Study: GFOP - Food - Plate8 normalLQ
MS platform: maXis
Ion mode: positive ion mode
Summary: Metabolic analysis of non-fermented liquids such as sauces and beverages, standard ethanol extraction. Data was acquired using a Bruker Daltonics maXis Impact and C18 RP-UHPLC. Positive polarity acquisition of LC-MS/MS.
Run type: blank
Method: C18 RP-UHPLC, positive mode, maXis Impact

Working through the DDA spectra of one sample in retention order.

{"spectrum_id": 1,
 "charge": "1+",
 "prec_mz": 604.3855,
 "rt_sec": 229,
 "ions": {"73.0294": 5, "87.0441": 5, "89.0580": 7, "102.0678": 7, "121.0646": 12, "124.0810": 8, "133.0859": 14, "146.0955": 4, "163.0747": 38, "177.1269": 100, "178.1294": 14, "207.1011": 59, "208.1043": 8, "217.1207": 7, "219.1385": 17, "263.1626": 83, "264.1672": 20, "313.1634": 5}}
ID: Cc1cc(CCC(=O)OCCOCCOCCOC(=O)CCc2cc(C)c(O)c(C(C)(C)C)c2)cc(C(C)(C)C)c1O or a close isomer (C34H50O8, [M+NH4]+). Class: Benzene and substituted derivatives.
Fragment ions: 313.1634: C16H25O6+; 263.1626: C16H23O3+; 219.1385: C14H19O2+; 207.1011: C12H15O3+; 177.1269: C12H17O+; 163.0747: C10H11O2+; 121.0646: C8H9O+; 87.0441: C4H7O2+
Possible structures for C34H50O8 [M+NH4]+ (probability): Cc1cc(CCC(=O)OCCOCCOCCOC(=O)CCc2cc(C)c(O)c(C(C)(C)C)c2)cc(C(C)(C)C)c1O (0.41); other (0.59)

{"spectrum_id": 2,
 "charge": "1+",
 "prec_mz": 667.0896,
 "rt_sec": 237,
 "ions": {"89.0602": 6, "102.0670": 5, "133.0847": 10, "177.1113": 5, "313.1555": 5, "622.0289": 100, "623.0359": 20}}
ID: Level 4: C27H17F2N8O9P | [M+H]+.
Fragment ions: 623.0359: C25H12F2N7O9P+•; 622.0289: C25H11F2N7O9P+ loss of C2H7N; 102.0670: C3H8N3O+

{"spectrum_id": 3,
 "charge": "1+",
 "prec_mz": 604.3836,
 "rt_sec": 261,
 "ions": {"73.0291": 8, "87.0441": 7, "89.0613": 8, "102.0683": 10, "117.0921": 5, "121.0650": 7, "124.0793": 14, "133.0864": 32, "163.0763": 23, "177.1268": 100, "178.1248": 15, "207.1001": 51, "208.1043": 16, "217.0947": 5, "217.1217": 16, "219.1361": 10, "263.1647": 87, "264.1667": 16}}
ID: Cc1cc(CCC(=O)OCCOCCOCCOC(=O)CCc2cc(C)c(O)c(C(C)(C)C)c2)cc(C(C)(C)C)c1O or a close isomer (C34H50O8, [M+NH4]+). Class: Benzene and substituted derivatives.
Fragment ions: 263.1647: C16H23O3+; 217.1217: C14H17O2+; 177.1268: C12H17O+; 163.0763: C10H11O2+; 121.0650: C8H9O+; 87.0441: C4H7O2+; 73.0291: C3H5O2+
Possible structures for C34H50O8 [M+NH4]+ (probability): Cc1cc(CCC(=O)OCCOCCOCCOC(=O)CCc2cc(C)c(O)c(C(C)(C)C)c2)cc(C(C)(C)C)c1O (0.41); other (0.59)

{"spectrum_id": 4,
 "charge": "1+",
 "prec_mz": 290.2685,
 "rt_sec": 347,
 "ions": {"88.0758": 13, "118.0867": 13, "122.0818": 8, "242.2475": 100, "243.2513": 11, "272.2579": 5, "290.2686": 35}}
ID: Likely formula C16H35NO3 ([M+H]+, ion C16H36NO3+).
Fragment ions: 290.2686: precursor; 272.2579: C16H34NO2+ loss of H2O; 242.2475: C15H32NO+ loss of CH4O2; 122.0818: C4H12NO3+; 118.0867: C5H12NO2+; 88.0758: C4H10NO+
Possible structures for C16H35NO3 [M+H]+ (probability): N,N-bis(2-hydroxyethyl)dodecan-1-amine oxide, CCCCCCCCCCCC[N+]([O-])(CCO)CCO (0.46); other (0.54)

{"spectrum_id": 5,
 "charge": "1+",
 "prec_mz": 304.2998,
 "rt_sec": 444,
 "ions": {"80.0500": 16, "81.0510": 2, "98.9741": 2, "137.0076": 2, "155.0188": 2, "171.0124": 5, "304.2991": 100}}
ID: Composition C21H38N+; not identified further. Class: Pyridines and derivatives.
Fragment ions: 304.2991: precursor; 80.0500: C5H6N+

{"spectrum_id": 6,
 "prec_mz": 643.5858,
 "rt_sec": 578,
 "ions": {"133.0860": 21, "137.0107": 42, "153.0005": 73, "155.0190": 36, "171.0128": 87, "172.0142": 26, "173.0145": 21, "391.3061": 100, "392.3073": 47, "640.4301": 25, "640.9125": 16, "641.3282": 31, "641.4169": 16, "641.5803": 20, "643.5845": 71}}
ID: No confident match or formula.

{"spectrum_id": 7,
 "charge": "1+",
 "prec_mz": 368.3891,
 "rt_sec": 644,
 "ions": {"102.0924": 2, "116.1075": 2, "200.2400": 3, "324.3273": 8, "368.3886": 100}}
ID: Composition C24H50NO+; not identified further.
Fragment ions: 368.3886: precursor; 324.3273: C21H42NO+ loss of C3H8; 116.1075: C6H14NO+
Possible structures (probability): N-ethyldocosanamide, CCCCCCCCCCCCCCCCCCCCCC(=O)NCC as [M+H]+ (0.12); 4-ethyl-4-octadecylmorpholin-4-ium, CCCCCCCCCCCCCCCCCC[N+]1(CC)CCOCC1 as [M]+ (0.06); N-octadecylhexanamide, CCCCCCCCCCCCCCCCCCNC(=O)CCCCC as [M+H]+ (0.05); N-dodecyldodecanamide, CCCCCCCCCCCCNC(=O)CCCCCCCCCCC as [M+H]+ (0.04); other (0.73)

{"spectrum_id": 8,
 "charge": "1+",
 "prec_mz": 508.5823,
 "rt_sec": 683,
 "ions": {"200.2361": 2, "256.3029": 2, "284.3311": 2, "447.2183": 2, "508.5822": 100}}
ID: Composition C35H74N+; not identified further. Class: Organonitrogen compounds.
Fragment ions: 508.5822: precursor; 284.3311: C19H42N+; 200.2361: C13H30N+
Possible structures (probability): N-hexadecyl-N-methyloctadecan-1-amine, CCCCCCCCCCCCCCCCCCN(C)CCCCCCCCCCCCCCCC as [M+H]+ (0.35); heptadecyl-hexadecyl-dimethylazanium, CCCCCCCCCCCCCCCCC[N+](C)(C)CCCCCCCCCCCCCCCC as [M]+ (0.03); other (0.62)
